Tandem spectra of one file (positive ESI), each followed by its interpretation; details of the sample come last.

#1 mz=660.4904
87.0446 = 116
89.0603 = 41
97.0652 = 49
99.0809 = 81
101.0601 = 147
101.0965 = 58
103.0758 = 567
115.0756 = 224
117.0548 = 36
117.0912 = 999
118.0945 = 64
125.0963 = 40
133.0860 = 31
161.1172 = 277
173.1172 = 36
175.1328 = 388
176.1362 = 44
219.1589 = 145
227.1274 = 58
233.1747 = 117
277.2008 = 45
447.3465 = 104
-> Ion C32H70NO12+, likely [M+NH4]+ of C32H66O12; structure open. RT = 4.5 min.
Ranked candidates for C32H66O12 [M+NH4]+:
CC(O)COC(C)COC(C)COC(C)COC(C)COC(C)COC(C)COC(C)COC(C)COC(C)COCCO (in silico): 8%
CC(CO)OCC(C)OCC(C)OCC(C)OCC(C)OCC(C)OCC(C)OCC(C)OCC(C)OCC(C)OCCO (in silico): 6%
CCOCC(O)COC(C)COC(C)COC(C)COC(C)COC(C)COC(C)COC(C)COC(C)COC(C)CO: 4%
something else: 82%
Assigned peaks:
87.0446 C4H7O2+
89.0603 C4H9O2+
97.0652 C6H9O+
99.0809 C6H11O+
101.0601 C5H9O2+
101.0965 C6H13O+
103.0758 C5H11O2+
115.0756 C6H11O2+
117.0912 C6H13O2+
161.1172 C8H17O3+
175.1328 C9H19O3+
219.1589 C11H23O4+
227.1274 C12H19O4+
233.1747 C12H25O4+
277.2008 C14H29O5+

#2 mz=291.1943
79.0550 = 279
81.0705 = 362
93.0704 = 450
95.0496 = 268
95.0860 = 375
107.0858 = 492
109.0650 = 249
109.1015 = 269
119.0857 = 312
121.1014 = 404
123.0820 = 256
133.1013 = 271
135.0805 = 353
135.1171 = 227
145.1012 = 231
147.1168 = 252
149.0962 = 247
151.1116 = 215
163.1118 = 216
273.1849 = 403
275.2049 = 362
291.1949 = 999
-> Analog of 8-[3-oxo-2-[(E)-pent-2-enyl]cyclopenten-1-yl]octanoic acid (CCC=CCC1=C(CCCCCCCC(=O)O)CCC1=O); mass difference -2.0157, -H2. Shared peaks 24, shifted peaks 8. Ion C18H27O3+, neutral C18H26O3. The formula is firmer than the structure. RT = 4.5 min.
Assigned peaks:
79.0550 C6H7+
81.0705 C6H9+
93.0704 C7H9+
95.0496 C6H7O+
95.0860 C7H11+
107.0858 C8H11+
109.0650 C7H9O+
109.1015 C8H13+
119.0857 C9H11+
121.1014 C9H13+
133.1013 C10H13+
135.0805 C9H11O+
135.1171 C10H15+
145.1012 C11H13+
147.1168 C11H15+
149.0962 C10H13O+
163.1118 C11H15O+
273.1849 C18H25O2+
291.1949 C18H27O3+ (precursor)

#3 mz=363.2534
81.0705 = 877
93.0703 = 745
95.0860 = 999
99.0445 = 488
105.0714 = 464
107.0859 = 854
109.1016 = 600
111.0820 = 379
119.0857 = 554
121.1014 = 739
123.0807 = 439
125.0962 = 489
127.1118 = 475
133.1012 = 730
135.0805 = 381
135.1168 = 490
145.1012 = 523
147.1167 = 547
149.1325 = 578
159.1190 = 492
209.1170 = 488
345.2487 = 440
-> Ion formula C22H35O4+; adduct and structure open. RT = 4.7 min.
Assigned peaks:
81.0705 C6H9+
93.0703 C7H9+
95.0860 C7H11+
99.0445 C5H7O2+
107.0859 C8H11+
109.1016 C8H13+
119.0857 C9H11+
121.1014 C9H13+
127.1118 C8H15O+
133.1012 C10H13+
135.0805 C9H11O+
135.1168 C10H15+
145.1012 C11H13+
147.1167 C11H15+
149.1325 C11H17+
209.1170 C12H17O3+

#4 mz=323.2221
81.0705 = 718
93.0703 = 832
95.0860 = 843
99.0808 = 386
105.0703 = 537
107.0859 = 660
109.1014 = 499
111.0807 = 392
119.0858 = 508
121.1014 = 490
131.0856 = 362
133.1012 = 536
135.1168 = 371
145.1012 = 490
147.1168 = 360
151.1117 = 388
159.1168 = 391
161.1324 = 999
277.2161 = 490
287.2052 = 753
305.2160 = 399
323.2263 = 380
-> Ion formula C19H31O4+; adduct and structure open. RT = 4.8 min.
Assigned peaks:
81.0705 C6H9+
93.0703 C7H9+
95.0860 C7H11+
99.0808 C6H11O+
105.0703 C8H9+
107.0859 C8H11+
109.1014 C8H13+
111.0807 C7H11O+
119.0858 C9H11+
121.1014 C9H13+
131.0856 C10H11+
133.1012 C10H13+
135.1168 C10H15+
145.1012 C11H13+
147.1168 C11H15+
151.1117 C10H15O+
159.1168 C12H15+
161.1324 C12H17+
277.2161 C18H29O2+

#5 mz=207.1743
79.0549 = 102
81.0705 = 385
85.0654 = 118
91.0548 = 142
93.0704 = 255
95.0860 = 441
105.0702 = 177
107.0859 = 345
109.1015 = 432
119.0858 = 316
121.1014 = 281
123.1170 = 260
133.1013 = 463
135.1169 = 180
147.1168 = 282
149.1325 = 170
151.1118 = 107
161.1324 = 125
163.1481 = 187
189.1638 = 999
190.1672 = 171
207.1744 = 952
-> Ion formula C14H23O+; adduct and structure open. RT = 4.8 min.
Assigned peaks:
79.0549 C6H7+
81.0705 C6H9+
85.0654 C5H9O+
91.0548 C7H7+
93.0704 C7H9+
95.0860 C7H11+
105.0702 C8H9+
107.0859 C8H11+
109.1015 C8H13+
119.0858 C9H11+
121.1014 C9H13+
123.1170 C9H15+
133.1013 C10H13+
135.1169 C10H15+
147.1168 C11H15+
149.1325 C11H17+
151.1118 C10H15O+
161.1324 C12H17+
163.1481 C12H19+
189.1638 C14H21+
207.1744 C14H23O+ (precursor)

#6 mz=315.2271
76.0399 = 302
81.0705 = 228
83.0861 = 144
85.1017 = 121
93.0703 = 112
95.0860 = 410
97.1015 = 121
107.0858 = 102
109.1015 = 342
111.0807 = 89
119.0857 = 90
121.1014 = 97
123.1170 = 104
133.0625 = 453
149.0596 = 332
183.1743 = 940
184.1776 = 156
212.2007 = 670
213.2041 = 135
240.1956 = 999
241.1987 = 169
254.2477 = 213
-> Ion C16H31N2O4+, likely [M+H]+ of C16H30N2O4; structure open. Class: Carboxylic acids and derivatives. RT = 4.8 min.
Ranked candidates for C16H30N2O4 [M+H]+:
2-[[2-(dodecanoylamino)acetyl]amino]acetic acid, CCCCCCCCCCCC(=O)NCC(=O)NCC(=O)O: 44%
something else: 56%
Assigned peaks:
76.0399 C2H6NO2+
81.0705 C6H9+
83.0861 C6H11+
85.1017 C6H13+
93.0703 C7H9+
95.0860 C7H11+
97.1015 C7H13+
107.0858 C8H11+
109.1015 C8H13+
111.0807 C7H11O+
119.0857 C9H11+
121.1014 C9H13+
123.1170 C9H15+
149.0596 C9H9O2+
183.1743 C12H23O+
212.2007 C13H26NO+
240.1956 C14H26NO2+

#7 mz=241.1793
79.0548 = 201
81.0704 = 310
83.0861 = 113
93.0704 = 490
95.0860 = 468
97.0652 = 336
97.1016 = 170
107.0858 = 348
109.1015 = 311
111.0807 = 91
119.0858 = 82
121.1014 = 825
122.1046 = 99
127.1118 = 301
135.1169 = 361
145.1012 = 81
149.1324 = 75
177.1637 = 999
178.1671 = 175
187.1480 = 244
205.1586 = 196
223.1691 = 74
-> Ion formula C14H25O3+; adduct and structure open. RT = 4.9 min.
Assigned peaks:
79.0548 C6H7+
81.0704 C6H9+
83.0861 C6H11+
93.0704 C7H9+
95.0860 C7H11+
97.0652 C6H9O+
97.1016 C7H13+
107.0858 C8H11+
109.1015 C8H13+
111.0807 C7H11O+
119.0858 C9H11+
121.1014 C9H13+
127.1118 C8H15O+
135.1169 C10H15+
145.1012 C11H13+
149.1324 C11H17+
177.1637 C13H21+
187.1480 C14H19+
205.1586 C14H21O+
223.1691 C14H23O2+

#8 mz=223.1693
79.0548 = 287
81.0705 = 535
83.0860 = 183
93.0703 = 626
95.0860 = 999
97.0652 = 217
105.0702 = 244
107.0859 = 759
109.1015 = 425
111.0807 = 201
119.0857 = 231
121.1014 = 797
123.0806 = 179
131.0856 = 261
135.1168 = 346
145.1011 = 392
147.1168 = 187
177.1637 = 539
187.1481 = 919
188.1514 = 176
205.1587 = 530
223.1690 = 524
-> Level 3: related to the [M+H-H2O]+ ion of 5-hydroxyculmorin, CC1(C)C(O)CCC2(C)C3C(O)CC2(C)C(O)C31, with -CH2 (-14.0157 Da). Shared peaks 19, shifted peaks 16. Ion formula C14H23O2+. The scaffold is a hypothesis. RT = 5.0 min.
Assigned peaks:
79.0548 C6H7+
81.0705 C6H9+
83.0860 C6H11+
93.0703 C7H9+
95.0860 C7H11+
97.0652 C6H9O+
105.0702 C8H9+
107.0859 C8H11+
109.1015 C8H13+
111.0807 C7H11O+
119.0857 C9H11+
121.1014 C9H13+
135.1168 C10H15+
145.1011 C11H13+
147.1168 C11H15+
177.1637 C13H21+
187.1481 C14H19+
205.1587 C14H21O+
223.1690 C14H23O2+ (precursor)

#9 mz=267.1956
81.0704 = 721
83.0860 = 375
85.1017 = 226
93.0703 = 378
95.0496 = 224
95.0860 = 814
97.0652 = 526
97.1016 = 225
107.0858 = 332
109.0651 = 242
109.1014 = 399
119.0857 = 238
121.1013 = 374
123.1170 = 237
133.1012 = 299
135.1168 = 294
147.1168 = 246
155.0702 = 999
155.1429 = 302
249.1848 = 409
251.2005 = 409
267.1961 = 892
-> Level 3: related to the [M+H]+ ion of b-Caryophyllene oxide, C=C1CCC2OC2(C)CCC2C1CC2(C)C, with +CH2O2 (+46.0055 Da). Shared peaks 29, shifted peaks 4. Formula C16H26O3, [M+H]+. The formula is firmer than the structure. RT = 5.0 min.
Assigned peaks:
81.0704 C6H9+
83.0860 C6H11+
93.0703 C7H9+
95.0496 C6H7O+
95.0860 C7H11+
97.0652 C6H9O+
97.1016 C7H13+
107.0858 C8H11+
109.0651 C7H9O+
109.1014 C8H13+
119.0857 C9H11+
121.1013 C9H13+
123.1170 C9H15+
133.1012 C10H13+
135.1168 C10H15+
147.1168 C11H15+
155.0702 C8H11O3+
249.1848 C16H25O2+
267.1961 C16H27O3+ (precursor)

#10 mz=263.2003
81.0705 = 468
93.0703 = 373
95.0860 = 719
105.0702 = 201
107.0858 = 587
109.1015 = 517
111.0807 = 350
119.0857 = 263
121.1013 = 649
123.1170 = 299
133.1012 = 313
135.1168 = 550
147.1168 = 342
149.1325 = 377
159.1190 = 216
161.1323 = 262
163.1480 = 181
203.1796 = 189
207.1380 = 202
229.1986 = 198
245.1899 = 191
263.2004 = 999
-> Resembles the [M+H]+ spectrum of b-Caryophyllene oxide (C=C1CCC2OC2(C)CCC2C1CC2(C)C, m/z 221.1900); the precursor differs by +C2H2O. (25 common, 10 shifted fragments) So [M+H]+ of C17H26O2. Probably an acetyl group added; the site is not known. The scaffold is a hypothesis. RT = 5.0 min.
Assigned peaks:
81.0705 C6H9+
93.0703 C7H9+
95.0860 C7H11+
105.0702 C8H9+
107.0858 C8H11+
109.1015 C8H13+
111.0807 C7H11O+
119.0857 C9H11+
121.1013 C9H13+
123.1170 C9H15+
133.1012 C10H13+
135.1168 C10H15+
147.1168 C11H15+
149.1325 C11H17+
161.1323 C12H17+
163.1480 C12H19+
203.1796 C15H23+
207.1380 C13H19O2+
245.1899 C17H25O+
263.2004 C17H27O2+ (precursor)

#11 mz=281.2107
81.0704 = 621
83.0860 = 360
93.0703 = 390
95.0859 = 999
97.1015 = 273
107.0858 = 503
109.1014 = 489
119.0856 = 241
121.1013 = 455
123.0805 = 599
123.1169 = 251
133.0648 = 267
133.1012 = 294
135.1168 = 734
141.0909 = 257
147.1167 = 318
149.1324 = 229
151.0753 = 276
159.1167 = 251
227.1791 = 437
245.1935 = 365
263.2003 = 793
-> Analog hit: FA 18:2;O3 | [M+H-2H2O]+ | delta -12.0000 | -C. 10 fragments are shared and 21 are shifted. Ion formula C17H29O3+. The formula is firmer than the structure. RT = 5.1 min.
Assigned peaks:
81.0704 C6H9+
83.0860 C6H11+
93.0703 C7H9+
95.0859 C7H11+
97.1015 C7H13+
107.0858 C8H11+
109.1014 C8H13+
119.0856 C9H11+
121.1013 C9H13+
123.1169 C9H15+
133.1012 C10H13+
135.1168 C10H15+
147.1167 C11H15+
149.1324 C11H17+
227.1791 C17H23+
263.2003 C17H27O2+

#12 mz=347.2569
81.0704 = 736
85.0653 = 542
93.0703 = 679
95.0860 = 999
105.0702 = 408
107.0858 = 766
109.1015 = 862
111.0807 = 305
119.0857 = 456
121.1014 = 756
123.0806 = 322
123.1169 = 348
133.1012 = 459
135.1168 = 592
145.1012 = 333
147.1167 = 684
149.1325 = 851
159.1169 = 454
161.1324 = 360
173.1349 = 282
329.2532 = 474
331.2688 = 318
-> Ion formula C22H35O3+; adduct and structure open. RT = 5.1 min.
Assigned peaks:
81.0704 C6H9+
85.0653 C5H9O+
93.0703 C7H9+
95.0860 C7H11+
105.0702 C8H9+
107.0858 C8H11+
109.1015 C8H13+
111.0807 C7H11O+
119.0857 C9H11+
121.1014 C9H13+
123.1169 C9H15+
133.1012 C10H13+
135.1168 C10H15+
145.1012 C11H13+
147.1167 C11H15+
149.1325 C11H17+
159.1169 C12H15+
161.1324 C12H17+

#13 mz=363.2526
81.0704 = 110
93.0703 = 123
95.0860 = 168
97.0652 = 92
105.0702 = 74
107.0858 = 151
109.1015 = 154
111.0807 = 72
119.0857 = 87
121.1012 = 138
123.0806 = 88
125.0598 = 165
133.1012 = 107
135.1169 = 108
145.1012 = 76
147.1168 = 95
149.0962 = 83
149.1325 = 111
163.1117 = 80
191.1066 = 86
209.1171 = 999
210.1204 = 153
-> Ion formula C22H35O4+; adduct and structure open. RT = 5.1 min.
Assigned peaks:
81.0704 C6H9+
93.0703 C7H9+
95.0860 C7H11+
97.0652 C6H9O+
105.0702 C8H9+
107.0858 C8H11+
109.1015 C8H13+
111.0807 C7H11O+
119.0857 C9H11+
121.1012 C9H13+
125.0598 C7H9O2+
133.1012 C10H13+
135.1169 C10H15+
145.1012 C11H13+
147.1168 C11H15+
149.0962 C10H13O+
149.1325 C11H17+
163.1117 C11H15O+
191.1066 C12H15O2+
209.1171 C12H17O3+

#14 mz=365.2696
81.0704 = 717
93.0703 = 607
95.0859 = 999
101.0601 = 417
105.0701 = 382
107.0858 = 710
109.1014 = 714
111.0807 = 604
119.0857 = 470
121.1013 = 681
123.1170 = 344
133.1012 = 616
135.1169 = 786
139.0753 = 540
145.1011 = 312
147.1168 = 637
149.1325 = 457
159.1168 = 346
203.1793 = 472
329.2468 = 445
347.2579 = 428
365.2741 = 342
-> Ion C22H37O4+, likely [M+H]+ of C22H36O4; structure open. RT = 5.2 min.
Assigned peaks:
81.0704 C6H9+
93.0703 C7H9+
95.0859 C7H11+
101.0601 C5H9O2+
105.0701 C8H9+
107.0858 C8H11+
109.1014 C8H13+
111.0807 C7H11O+
119.0857 C9H11+
121.1013 C9H13+
123.1170 C9H15+
133.1012 C10H13+
135.1169 C10H15+
139.0753 C8H11O2+
145.1011 C11H13+
147.1168 C11H15+
149.1325 C11H17+
159.1168 C12H15+
203.1793 C15H23+
329.2468 C22H33O2+
347.2579 C22H35O3+

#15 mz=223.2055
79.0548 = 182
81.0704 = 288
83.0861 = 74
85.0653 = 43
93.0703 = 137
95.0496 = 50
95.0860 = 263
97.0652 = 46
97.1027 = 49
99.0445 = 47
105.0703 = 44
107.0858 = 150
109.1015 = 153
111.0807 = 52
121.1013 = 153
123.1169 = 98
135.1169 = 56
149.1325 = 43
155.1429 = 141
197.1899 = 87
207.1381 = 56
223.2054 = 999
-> Ion formula C15H27O+; adduct and structure open. RT = 5.2 min.
Assigned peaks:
79.0548 C6H7+
81.0704 C6H9+
83.0861 C6H11+
85.0653 C5H9O+
93.0703 C7H9+
95.0496 C6H7O+
95.0860 C7H11+
97.0652 C6H9O+
105.0703 C8H9+
107.0858 C8H11+
109.1015 C8H13+
111.0807 C7H11O+
121.1013 C9H13+
123.1169 C9H15+
135.1169 C10H15+
149.1325 C11H17+
155.1429 C10H19O+
197.1899 C13H25O+
223.2054 C15H27O+ (precursor)

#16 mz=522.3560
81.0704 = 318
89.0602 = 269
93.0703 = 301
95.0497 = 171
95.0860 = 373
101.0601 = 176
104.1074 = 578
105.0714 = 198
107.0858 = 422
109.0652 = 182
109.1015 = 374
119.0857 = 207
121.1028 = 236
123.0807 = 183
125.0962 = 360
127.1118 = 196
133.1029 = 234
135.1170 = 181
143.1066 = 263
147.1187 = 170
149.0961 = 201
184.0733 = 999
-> [M+H]+ of LPC 18:1, C26H52NO7P (rule-based lipid annotation). Double-bond position and branching are not determined. RT = 5.3 min.
Assigned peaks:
81.0704 C6H9+
93.0703 C7H9+
95.0497 C6H7O+
95.0860 C7H11+
101.0601 C5H9O2+
104.1074 C5H14NO+
107.0858 C8H11+
109.0652 C7H9O+
109.1015 C8H13+
119.0857 C9H11+
127.1118 C8H15O+
135.1170 C10H15+
143.1066 C8H15O2+
149.0961 C10H13O+
184.0733 C5H15NO4P+

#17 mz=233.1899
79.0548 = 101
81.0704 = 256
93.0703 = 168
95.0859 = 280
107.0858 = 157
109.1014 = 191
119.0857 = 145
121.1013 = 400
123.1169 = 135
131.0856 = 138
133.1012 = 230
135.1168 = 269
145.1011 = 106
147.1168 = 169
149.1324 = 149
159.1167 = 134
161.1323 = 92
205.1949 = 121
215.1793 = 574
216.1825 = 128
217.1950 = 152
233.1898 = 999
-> Ion formula C16H25O+; adduct and structure open. RT = 5.3 min.
Assigned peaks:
79.0548 C6H7+
81.0704 C6H9+
93.0703 C7H9+
95.0859 C7H11+
107.0858 C8H11+
109.1014 C8H13+
119.0857 C9H11+
121.1013 C9H13+
123.1169 C9H15+
131.0856 C10H11+
133.1012 C10H13+
135.1168 C10H15+
145.1011 C11H13+
147.1168 C11H15+
149.1324 C11H17+
159.1167 C12H15+
161.1323 C12H17+
205.1949 C15H25+
215.1793 C16H23+
233.1898 C16H25O+ (precursor)

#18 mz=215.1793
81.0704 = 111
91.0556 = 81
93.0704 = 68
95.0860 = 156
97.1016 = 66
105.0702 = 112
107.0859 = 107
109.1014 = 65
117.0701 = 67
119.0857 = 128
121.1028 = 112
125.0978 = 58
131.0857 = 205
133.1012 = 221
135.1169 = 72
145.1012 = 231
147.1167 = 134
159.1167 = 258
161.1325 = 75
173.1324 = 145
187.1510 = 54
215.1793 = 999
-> Ion formula C16H23+; adduct and structure open. RT = 5.3 min.
Assigned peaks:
81.0704 C6H9+
93.0704 C7H9+
95.0860 C7H11+
97.1016 C7H13+
105.0702 C8H9+
107.0859 C8H11+
109.1014 C8H13+
117.0701 C9H9+
119.0857 C9H11+
131.0857 C10H11+
133.1012 C10H13+
135.1169 C10H15+
145.1012 C11H13+
147.1167 C11H15+
159.1167 C12H15+
161.1325 C12H17+
173.1324 C13H17+
215.1793 C16H23+ (precursor)

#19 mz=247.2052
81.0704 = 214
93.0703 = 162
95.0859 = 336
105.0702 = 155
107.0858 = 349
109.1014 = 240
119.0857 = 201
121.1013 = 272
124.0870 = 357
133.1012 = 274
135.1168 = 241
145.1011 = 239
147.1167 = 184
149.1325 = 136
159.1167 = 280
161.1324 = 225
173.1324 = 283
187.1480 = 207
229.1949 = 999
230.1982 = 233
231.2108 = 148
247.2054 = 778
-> Ion formula C17H27O+; adduct and structure open. RT = 5.3 min.
Assigned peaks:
81.0704 C6H9+
93.0703 C7H9+
95.0859 C7H11+
105.0702 C8H9+
107.0858 C8H11+
109.1014 C8H13+
119.0857 C9H11+
121.1013 C9H13+
133.1012 C10H13+
135.1168 C10H15+
145.1011 C11H13+
147.1167 C11H15+
149.1325 C11H17+
159.1167 C12H15+
161.1324 C12H17+
173.1324 C13H17+
187.1480 C14H19+
229.1949 C17H25+
247.2054 C17H27O+ (precursor)

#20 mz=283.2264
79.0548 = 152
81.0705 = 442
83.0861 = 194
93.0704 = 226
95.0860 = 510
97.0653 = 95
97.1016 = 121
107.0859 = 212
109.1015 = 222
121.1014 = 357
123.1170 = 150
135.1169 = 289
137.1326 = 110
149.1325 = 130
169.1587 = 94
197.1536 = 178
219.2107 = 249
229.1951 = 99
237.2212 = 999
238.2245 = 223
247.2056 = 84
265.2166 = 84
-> Level 3: related to the [M+H-2H2O]+ ion of bempedoic acid, CC(C)(CCCCCC(O)CCCCCC(C)(C)C(=O)O)C(=O)O, with -C2H2 (-26.0157 Da). (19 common, 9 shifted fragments) That gives C17H31O3+. The scaffold is a hypothesis. RT = 5.4 min.
Assigned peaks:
79.0548 C6H7+
81.0705 C6H9+
83.0861 C6H11+
93.0704 C7H9+
95.0860 C7H11+
97.1016 C7H13+
107.0859 C8H11+
109.1015 C8H13+
121.1014 C9H13+
123.1170 C9H15+
135.1169 C10H15+
137.1326 C10H17+
149.1325 C11H17+
219.2107 C16H27+
237.2212 C16H29O+
247.2056 C17H27O+
265.2166 C17H29O2+

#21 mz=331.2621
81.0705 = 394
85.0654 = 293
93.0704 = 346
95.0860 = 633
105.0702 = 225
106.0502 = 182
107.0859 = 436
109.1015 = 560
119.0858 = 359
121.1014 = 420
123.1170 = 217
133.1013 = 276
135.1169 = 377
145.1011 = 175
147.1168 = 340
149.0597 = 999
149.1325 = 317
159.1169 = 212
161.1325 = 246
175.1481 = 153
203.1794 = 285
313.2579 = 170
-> Ion formula C22H35O2+; adduct and structure open. RT = 5.4 min.
Assigned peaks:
81.0705 C6H9+
85.0654 C5H9O+
93.0704 C7H9+
95.0860 C7H11+
105.0702 C8H9+
107.0859 C8H11+
109.1015 C8H13+
119.0858 C9H11+
121.1014 C9H13+
123.1170 C9H15+
133.1013 C10H13+
135.1169 C10H15+
145.1011 C11H13+
147.1168 C11H15+
149.0597 C9H9O2+
149.1325 C11H17+
159.1169 C12H15+
161.1325 C12H17+
175.1481 C13H19+
203.1794 C15H23+

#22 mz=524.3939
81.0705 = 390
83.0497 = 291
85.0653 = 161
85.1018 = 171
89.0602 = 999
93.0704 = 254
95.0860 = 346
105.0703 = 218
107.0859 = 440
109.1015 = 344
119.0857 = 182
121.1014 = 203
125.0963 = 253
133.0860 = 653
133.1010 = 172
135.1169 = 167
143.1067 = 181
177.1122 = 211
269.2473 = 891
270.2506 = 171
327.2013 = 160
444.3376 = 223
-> Tentative composition C30H54NO6+. RT = 5.7 min.
Assigned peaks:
81.0705 C6H9+
83.0497 C5H7O+
85.0653 C5H9O+
85.1018 C6H13+
93.0704 C7H9+
95.0860 C7H11+
105.0703 C8H9+
107.0859 C8H11+
109.1015 C8H13+
119.0857 C9H11+
121.1014 C9H13+
133.1010 C10H13+
135.1169 C10H15+
143.1067 C8H15O2+
269.2473 C17H33O2+

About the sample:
Listed for the study as a whole: Homo sapiens, environmental samples
Instrument: Orbitrap (Q-Exactive)
Study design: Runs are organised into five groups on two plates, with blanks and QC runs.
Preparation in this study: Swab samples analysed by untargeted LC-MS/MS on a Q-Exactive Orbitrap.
This injection: material: swab
Repository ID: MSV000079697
